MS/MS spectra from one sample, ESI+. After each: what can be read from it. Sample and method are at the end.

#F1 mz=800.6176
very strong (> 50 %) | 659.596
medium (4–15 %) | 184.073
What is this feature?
Composition C45H87NO8P+; not identified further. Class: Glycerophospholipids. It comes off at 7.9 min.
Peak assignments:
184.073 C5H15NO4P+
659.596 C43H79O4+

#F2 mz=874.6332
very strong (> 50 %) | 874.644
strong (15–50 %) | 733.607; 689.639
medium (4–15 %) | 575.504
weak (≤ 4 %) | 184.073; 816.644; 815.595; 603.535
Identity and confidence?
The ion is best explained as C51H89NO8P+. It comes off at 8.0 min.
Peak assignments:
184.073 C5H15NO4P+
575.504 C37H67O4+
603.535 C39H71O4+
815.595 C49H84O7P+ (loss of C2H5NO)

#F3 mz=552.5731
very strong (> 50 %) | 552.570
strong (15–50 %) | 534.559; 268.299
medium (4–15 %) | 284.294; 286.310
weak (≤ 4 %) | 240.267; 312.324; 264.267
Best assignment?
Likely formula C36H73NO2 ([M+H]+, ion C36H74NO2+). It comes off at 8.0 min.
Peak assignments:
240.267 C16H34N+
268.299 C18H38N+
284.294 C18H38NO+
286.310 C18H40NO+
312.324 C20H42NO+
534.559 C36H72NO+ (loss of H2O)
552.570 C36H74NO2+ precursor
Structure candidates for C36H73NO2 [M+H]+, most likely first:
N-[(2S,3R)-3-hydroxyoctadecan-2-yl]octadecanamide, CCCCCCCCCCCCCCCCCC(=O)NC(C)C(O)CCCCCCCCCCCCCCC (0.30)
N-(12-hydroxyoctadecyl)octadecanamide, CCCCCCCCCCCCCCCCCC(=O)NCCCCCCCCCCCC(O)CCCCCC (0.04)
other (0.66)

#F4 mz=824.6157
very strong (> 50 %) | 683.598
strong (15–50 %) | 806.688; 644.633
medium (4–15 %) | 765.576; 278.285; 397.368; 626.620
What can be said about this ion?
Lipid: PE 42:4 (C47H86NO8P, [M+H]+). Only the total of carbons and double bonds is known. It comes off at 8.1 min.
Peak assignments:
278.285 C19H36N+
397.368 C25H49O3+
644.633 C43H82NO2+
683.598 C45H79O4+
765.576 C45H82O7P+ (loss of C2H5NO)

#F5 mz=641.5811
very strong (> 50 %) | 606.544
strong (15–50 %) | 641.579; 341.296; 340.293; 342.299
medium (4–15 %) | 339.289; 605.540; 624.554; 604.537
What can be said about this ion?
Composition C38H77N2O5+; not identified further. Another ion of the same compound would help confirm this. It comes off at 8.1 min.
Peak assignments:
339.289 C21H39O3+
341.296 C23H37N2+
606.544 C38H72NO4+ (loss of H2O + NH3)
624.554 C38H74NO5+ (loss of NH3)
641.579 C38H77N2O5+ precursor

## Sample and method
Sample origin: Homo sapiens
Run details: strain: HuH-7_Lok; treatment: BSA-oleate; material: HuH-7_Lok liver cell line cells; dose: 200 µM oleate for 24 h; genotype: non-targeting shRNA control; medium: delipidated serum DMEM
Title: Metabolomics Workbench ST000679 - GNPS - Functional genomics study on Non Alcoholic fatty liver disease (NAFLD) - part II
